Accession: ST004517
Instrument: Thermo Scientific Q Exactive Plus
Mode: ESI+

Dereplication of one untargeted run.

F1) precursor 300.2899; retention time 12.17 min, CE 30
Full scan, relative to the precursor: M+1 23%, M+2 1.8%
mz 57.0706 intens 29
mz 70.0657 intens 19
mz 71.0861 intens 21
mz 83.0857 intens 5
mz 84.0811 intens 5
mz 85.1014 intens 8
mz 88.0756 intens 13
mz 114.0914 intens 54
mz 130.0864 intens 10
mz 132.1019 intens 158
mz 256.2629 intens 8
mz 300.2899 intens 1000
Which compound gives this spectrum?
Assigned ions: 132.1019 C6H14NO2+, 114.0914 C6H12NO+, 57.0706 C4H9+. Composition C18H38NO2+; not identified further. Estimated probability 1.00.

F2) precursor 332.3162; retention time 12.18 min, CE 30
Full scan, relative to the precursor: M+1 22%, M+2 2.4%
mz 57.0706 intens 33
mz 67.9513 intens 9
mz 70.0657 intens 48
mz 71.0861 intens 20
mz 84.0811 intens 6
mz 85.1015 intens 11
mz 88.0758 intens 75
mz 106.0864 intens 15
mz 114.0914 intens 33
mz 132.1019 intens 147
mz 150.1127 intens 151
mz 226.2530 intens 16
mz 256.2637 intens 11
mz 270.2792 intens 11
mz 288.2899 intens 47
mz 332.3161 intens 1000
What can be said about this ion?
Main product ions: 150.1127 C6H16NO3+, 132.1019 C6H14NO2+, 88.0758 C4H10NO+. Composition C19H42NO3+; not identified further. Estimated probability 0.99.

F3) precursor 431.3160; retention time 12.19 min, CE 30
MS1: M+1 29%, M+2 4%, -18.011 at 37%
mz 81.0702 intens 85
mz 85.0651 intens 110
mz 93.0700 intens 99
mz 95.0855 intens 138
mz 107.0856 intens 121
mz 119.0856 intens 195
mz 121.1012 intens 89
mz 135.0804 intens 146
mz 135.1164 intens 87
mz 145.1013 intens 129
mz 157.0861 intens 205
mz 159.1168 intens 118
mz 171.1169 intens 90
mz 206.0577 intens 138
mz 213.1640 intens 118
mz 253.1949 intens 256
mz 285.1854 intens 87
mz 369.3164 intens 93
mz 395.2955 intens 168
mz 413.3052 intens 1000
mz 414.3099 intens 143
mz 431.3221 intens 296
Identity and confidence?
Composition C27H43O4+; not identified further. Estimated probability 1.00.

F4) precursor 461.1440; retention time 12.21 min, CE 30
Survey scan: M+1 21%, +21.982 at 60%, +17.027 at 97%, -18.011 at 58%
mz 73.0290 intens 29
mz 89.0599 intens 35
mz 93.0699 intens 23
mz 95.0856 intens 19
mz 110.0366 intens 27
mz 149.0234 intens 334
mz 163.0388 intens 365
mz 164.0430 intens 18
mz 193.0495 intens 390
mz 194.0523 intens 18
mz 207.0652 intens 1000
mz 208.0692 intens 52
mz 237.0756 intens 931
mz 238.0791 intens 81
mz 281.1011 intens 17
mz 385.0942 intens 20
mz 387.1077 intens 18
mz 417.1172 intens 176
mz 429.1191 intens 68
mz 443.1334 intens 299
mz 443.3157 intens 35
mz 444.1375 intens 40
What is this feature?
Assigned ions: 237.0756 C12H13O5+, 207.0652 C11H11O4+, 193.0495 C10H9O4+, 163.0388 C9H7O3+. Likely formula C23H24O10 ([M+H]+, ion C23H25O10+). Estimated probability 0.99.
Ranked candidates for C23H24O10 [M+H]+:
  COC(=O)c1ccc(C(=O)OCCOCCOC(=O)c2ccc(C(=O)OCCO)cc2)cc1 (in silico) 12%
  COCCOC(=O)c1ccc(C(=O)OCCOC(=O)c2ccc(C(=O)OCCO)cc2)cc1 4%
  something else 84%

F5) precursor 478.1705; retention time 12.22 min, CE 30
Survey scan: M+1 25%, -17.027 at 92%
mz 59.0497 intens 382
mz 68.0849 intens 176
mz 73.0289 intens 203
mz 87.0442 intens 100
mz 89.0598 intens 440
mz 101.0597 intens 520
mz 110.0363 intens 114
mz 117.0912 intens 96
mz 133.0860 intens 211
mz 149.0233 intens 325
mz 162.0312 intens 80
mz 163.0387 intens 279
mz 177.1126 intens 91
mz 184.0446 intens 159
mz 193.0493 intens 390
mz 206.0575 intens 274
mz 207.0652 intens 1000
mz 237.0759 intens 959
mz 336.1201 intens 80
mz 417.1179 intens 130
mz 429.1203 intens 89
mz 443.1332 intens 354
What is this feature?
Assigned ions: 237.0759 C12H13O5+, 207.0652 C11H11O4+, 101.0597 C5H9O2+, 89.0598 C4H9O2+. Likely formula C23H24O10 ([M+NH4]+, ion C23H28NO10+). Estimated probability 0.95.

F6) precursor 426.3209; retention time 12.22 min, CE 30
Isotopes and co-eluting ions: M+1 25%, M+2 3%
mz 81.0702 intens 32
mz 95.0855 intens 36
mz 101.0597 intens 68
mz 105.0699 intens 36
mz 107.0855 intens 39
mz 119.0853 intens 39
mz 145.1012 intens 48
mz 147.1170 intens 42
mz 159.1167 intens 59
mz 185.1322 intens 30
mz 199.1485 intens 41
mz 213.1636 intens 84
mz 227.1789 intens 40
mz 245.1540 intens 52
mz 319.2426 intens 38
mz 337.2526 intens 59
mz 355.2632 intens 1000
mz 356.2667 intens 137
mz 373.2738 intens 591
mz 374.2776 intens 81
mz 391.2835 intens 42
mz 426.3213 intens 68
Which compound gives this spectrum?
cholic acid, C24H40O5, [M+NH4]+, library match (level 2). SMILES CC(CCC(=O)O)C1CCC2C3C(O)CC4CC(O)CCC4(C)C3CC(O)C12C

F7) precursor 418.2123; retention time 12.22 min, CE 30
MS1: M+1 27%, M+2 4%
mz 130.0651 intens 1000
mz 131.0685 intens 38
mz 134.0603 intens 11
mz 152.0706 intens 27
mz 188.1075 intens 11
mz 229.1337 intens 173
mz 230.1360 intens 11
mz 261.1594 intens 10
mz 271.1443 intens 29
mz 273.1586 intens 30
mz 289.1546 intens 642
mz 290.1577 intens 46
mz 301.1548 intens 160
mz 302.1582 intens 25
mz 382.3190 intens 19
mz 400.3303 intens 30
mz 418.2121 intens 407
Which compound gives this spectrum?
Likely formula C25H27N3O3 ([M+H]+, ion C25H28N3O3+). Estimated probability 0.89.

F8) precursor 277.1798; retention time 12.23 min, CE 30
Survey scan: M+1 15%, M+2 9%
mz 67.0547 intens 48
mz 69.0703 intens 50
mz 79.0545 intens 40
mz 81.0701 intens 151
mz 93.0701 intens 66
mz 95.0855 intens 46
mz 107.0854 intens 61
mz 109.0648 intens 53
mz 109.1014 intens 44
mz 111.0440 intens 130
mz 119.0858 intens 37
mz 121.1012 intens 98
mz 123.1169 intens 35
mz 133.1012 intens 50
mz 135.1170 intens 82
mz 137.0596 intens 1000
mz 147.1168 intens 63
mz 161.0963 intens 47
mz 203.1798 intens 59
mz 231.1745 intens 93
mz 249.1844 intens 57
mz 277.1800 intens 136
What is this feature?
Fragment formulas: 137.0596 C8H9O2+, 111.0440 C6H7O2+, 81.0701 C6H9+. Composition C17H25O3+; not identified further. Estimated probability 1.00.

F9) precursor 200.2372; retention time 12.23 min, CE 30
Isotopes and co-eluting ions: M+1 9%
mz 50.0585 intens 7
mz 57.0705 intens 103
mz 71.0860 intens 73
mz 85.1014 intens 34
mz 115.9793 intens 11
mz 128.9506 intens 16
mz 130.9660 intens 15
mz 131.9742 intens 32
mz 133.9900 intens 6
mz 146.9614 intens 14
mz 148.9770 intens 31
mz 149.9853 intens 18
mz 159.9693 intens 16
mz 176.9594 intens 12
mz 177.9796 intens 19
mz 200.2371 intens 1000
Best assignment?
Fragment formulas: 85.1014 C6H13+, 71.0860 C5H11+, 57.0705 C4H9+. Composition C13H30N+; not identified further. Estimated probability 1.00.

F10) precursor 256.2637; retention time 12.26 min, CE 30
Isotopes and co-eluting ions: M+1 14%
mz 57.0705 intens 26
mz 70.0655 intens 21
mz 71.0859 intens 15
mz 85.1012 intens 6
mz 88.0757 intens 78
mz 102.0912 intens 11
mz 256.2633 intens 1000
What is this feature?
Main product ions: 88.0757 C4H10NO+, 71.0859 C5H11+, 70.0655 C4H8N+, 57.0705 C4H9+. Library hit: 4-Dodecylmorpholine; C16H33NO; [M+H]+; CCCCCCCCCCCCN1CCOCC1. The spectrum does not place double bonds or branches.

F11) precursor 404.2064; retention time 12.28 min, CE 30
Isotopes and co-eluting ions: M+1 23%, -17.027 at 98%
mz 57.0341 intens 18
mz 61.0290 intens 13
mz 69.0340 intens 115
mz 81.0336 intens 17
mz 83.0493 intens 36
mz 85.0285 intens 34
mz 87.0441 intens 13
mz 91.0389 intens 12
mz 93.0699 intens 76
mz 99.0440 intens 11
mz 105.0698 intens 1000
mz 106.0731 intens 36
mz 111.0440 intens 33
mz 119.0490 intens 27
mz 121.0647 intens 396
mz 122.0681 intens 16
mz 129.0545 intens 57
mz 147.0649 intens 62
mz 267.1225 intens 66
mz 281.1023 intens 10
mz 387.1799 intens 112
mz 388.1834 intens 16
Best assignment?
Fragments: 387.1799 C22H27O6+, 121.0647 C8H9O+, 105.0698 C8H9+, 69.0340 C4H5O+. Likely formula C22H26O6 ([M+NH4]+, ion C22H30NO6+). Estimated probability 0.97.
Ranked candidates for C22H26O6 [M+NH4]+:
  Cc1ccc(C2OC3COC(c4ccc(C)cc4)OC3C(C(O)CO)O2)cc1 47%
  Cc1ccc(C2OCC(C(O)C(O)C3COC(c4ccc(C)cc4)O3)O2)cc1 9%
  Cc1ccccc1C1OC2COC(c3ccccc3C)OC2C(C(O)CO)O1 4%
  Cc1ccc(C2OCC(C3OC(c4ccc(C)cc4)OC3C(O)CO)O2)cc1 3%
  something else 37%

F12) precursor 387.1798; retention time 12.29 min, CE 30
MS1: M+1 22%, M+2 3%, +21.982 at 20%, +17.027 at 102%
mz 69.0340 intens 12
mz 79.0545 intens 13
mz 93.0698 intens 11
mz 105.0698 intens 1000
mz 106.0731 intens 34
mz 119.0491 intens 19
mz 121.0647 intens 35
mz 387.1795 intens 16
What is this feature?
Composition C22H27O6+; not identified further. Estimated probability 0.99.

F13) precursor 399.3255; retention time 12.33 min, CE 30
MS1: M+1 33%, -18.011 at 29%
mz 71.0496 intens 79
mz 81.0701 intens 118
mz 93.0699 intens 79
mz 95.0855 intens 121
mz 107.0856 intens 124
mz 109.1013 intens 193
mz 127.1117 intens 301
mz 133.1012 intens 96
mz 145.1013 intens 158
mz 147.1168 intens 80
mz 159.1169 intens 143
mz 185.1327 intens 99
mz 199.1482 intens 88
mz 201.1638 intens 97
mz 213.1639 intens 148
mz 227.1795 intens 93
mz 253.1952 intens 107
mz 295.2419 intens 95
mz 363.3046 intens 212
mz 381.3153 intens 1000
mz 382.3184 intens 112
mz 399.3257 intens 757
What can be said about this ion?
Fragment formulas: 381.3153 C27H41O+, 363.3046 C27H39+, 127.1117 C8H15O+, 109.1013 C8H13+. Composition C27H43O2+; not identified further. Likely class: Steroids and steroid derivatives. Estimated probability 1.00.

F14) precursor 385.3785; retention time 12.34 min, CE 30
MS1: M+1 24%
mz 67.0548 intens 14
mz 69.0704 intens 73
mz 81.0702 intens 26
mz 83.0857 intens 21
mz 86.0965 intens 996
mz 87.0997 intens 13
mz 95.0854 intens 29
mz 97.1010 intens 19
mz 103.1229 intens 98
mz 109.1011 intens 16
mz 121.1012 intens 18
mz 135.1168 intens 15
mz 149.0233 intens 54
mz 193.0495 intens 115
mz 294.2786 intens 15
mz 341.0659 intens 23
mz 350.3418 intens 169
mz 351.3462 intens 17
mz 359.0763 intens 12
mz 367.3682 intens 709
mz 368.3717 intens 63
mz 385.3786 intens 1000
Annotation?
Peaks explained: 367.3682 C23H47N2O+, 350.3418 C23H44NO+, 86.0965 C5H12N+. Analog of 3-hydroxylauroyl cadaverine (CCCCCCCCCC(O)CC(=O)NCCCCCN); mass difference +84.0939, +C6H12. (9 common, 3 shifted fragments) So [M+H]+ of C23H48N2O2. Most simply C6H12 more (longer chain), position undetermined. The scaffold is a hypothesis.

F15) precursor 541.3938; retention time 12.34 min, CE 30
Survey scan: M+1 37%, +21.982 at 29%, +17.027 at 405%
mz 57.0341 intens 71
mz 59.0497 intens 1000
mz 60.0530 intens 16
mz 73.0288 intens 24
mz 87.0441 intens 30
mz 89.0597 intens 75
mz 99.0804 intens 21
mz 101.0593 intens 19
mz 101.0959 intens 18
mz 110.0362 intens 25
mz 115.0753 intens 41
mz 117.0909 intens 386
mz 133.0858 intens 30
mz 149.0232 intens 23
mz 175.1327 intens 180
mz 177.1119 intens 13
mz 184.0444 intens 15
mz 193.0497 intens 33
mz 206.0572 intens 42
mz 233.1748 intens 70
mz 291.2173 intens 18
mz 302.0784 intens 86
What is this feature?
Neutral formula C27H56O10 ([M+H]+); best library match PPG (9), SMILES CC(O)COC(C)COC(C)COC(C)COC(C)COC(C)COC(C)COC(C)COC(C)CO. Stereochemistry is not determined.

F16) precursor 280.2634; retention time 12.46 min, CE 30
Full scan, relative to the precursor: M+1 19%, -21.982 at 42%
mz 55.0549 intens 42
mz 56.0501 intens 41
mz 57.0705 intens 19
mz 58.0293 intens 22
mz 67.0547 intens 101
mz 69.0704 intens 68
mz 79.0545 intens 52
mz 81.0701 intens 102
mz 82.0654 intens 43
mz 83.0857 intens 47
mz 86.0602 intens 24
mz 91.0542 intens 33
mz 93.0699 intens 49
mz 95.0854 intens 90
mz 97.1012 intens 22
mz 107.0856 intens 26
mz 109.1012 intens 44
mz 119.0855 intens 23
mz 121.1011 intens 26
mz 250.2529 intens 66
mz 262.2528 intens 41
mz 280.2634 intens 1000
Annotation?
Assigned ions: 95.0854 C7H11+, 81.0701 C6H9+, 67.0547 C5H7+. Composition C18H34NO+; not identified further. Estimated probability 0.99.

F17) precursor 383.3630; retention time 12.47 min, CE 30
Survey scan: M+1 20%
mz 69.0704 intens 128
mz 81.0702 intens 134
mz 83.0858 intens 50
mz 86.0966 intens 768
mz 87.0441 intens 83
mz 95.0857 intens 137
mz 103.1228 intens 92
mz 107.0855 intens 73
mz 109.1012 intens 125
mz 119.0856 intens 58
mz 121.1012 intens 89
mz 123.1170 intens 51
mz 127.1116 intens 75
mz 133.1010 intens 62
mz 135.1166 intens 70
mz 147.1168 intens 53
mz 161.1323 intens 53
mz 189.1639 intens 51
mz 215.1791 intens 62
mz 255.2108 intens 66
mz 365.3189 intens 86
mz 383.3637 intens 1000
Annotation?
Likely formula C23H46N2O2 ([M+H]+, ion C23H47N2O2+). Estimated probability 0.76.

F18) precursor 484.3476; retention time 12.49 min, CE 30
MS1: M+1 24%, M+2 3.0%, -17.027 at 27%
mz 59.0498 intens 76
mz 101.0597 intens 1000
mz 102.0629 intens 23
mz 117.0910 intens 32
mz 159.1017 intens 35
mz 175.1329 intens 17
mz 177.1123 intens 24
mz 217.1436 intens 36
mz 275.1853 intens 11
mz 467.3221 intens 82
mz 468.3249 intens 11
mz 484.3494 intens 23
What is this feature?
Assigned ions: 467.3221 C23H47O9+, 101.0597 C5H9O2+. Likely formula C23H46O9 ([M+NH4]+, ion C23H50NO9+). Estimated probability 0.97.
Ranked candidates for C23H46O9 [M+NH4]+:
  CC(=O)OC(C)COC(C)COC(C)COC(C)COC(C)COC(C)COC(C)CO (in silico) 10%
  CC(=O)OCC(C)OCC(C)OCC(C)OCC(C)OCC(C)OCC(C)OCC(C)O (in silico) 9%
  something else 81%

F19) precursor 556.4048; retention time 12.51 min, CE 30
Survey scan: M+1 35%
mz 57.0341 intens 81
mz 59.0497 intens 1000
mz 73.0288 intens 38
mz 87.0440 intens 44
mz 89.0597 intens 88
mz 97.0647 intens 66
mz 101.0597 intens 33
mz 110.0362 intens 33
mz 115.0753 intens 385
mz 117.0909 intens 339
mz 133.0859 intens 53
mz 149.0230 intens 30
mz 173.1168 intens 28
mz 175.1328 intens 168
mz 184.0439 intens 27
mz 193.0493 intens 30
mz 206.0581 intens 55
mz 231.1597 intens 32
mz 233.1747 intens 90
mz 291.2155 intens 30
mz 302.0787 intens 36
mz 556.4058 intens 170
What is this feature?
Likely formula C27H54O10 ([M+NH4]+, ion C27H58NO10+). Likely class: Organooxygen compounds. Estimated probability 0.92.
Ranked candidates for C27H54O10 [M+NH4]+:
  CC(O)COC(C)COC(C)COC(C)COC(C)COC(C)COC(C)COC(C)COCC1CO1 (in silico) 11%
  CC(CO)OCC(C)OCC(C)OCC(C)OCC(C)OCC(C)OCC(C)OCC(C)OCC1CO1 (in silico) 3%
  something else 86%

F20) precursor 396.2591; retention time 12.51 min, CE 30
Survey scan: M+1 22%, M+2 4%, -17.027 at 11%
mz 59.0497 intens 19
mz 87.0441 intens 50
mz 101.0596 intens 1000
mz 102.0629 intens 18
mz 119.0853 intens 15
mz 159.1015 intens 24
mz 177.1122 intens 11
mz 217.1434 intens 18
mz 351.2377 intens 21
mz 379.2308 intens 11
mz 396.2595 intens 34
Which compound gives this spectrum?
Likely formula C18H34O8 ([M+NH4]+, ion C18H38NO8+). Estimated probability 0.81.

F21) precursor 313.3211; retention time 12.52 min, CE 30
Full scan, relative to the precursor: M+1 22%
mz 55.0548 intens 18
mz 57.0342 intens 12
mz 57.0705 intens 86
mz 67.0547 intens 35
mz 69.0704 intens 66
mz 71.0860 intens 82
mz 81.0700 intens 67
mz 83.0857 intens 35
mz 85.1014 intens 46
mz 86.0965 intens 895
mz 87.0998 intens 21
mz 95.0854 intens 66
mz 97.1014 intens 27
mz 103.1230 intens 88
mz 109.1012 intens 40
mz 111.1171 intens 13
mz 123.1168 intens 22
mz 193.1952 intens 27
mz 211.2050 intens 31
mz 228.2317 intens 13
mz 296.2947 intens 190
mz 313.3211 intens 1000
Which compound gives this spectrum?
Peaks explained: 296.2947 C19H38NO+, 103.1230 C5H15N2+, 86.0965 C5H12N+, 81.0700 C6H9+, 71.0860 C5H11+, 57.0705 C4H9+. Likely formula C19H40N2O ([M+H]+, ion C19H41N2O+). Estimated probability 0.99.

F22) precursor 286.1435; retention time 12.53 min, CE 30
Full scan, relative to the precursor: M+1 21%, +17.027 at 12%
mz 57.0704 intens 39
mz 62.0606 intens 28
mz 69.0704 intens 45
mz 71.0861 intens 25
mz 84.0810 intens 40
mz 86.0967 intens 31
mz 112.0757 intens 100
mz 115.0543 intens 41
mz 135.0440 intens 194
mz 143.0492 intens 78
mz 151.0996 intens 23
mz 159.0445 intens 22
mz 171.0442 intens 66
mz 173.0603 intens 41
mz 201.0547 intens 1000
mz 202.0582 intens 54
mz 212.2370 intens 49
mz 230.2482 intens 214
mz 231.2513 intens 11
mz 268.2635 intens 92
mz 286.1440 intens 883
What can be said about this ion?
Peaks explained: 201.0547 C12H9O3+, 143.0492 C10H7O+, 135.0440 C8H7O2+, 112.0757 C6H10NO+. Level 2: Piperine | C17H19NO3 | [M+H]+ | O=C(C=CC=Cc1ccc2c(c1)OCO2)N1CCCCC1

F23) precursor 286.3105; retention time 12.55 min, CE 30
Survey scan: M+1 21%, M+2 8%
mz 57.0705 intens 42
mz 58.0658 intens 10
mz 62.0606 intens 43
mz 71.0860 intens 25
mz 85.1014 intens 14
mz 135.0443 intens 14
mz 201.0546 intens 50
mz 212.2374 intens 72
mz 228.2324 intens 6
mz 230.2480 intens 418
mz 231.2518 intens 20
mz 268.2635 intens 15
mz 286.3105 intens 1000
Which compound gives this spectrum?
Peaks explained: 230.2480 C14H32NO+, 212.2374 C14H30N+, 71.0860 C5H11+, 62.0606 C2H8NO+, 57.0705 C4H9+. Composition C18H40NO+; not identified further. Estimated probability 1.00.

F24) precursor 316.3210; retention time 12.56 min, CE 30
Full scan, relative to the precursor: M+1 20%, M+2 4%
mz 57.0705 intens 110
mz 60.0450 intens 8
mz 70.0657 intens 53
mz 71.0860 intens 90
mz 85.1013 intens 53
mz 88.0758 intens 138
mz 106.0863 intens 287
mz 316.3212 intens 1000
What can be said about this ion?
Composition C19H42NO2+; not identified further. Estimated probability 1.00.

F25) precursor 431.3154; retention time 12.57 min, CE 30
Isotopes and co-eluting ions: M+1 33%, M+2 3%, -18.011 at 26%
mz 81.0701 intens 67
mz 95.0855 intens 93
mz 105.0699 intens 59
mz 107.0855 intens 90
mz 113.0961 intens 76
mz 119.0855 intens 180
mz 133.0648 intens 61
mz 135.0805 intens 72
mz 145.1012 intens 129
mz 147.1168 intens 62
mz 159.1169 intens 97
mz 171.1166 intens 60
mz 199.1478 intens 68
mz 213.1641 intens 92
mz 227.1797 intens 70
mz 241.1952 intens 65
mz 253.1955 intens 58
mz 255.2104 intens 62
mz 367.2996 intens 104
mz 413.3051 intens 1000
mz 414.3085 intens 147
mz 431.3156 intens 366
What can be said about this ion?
Composition C27H43O4+; not identified further. Estimated probability 1.00.
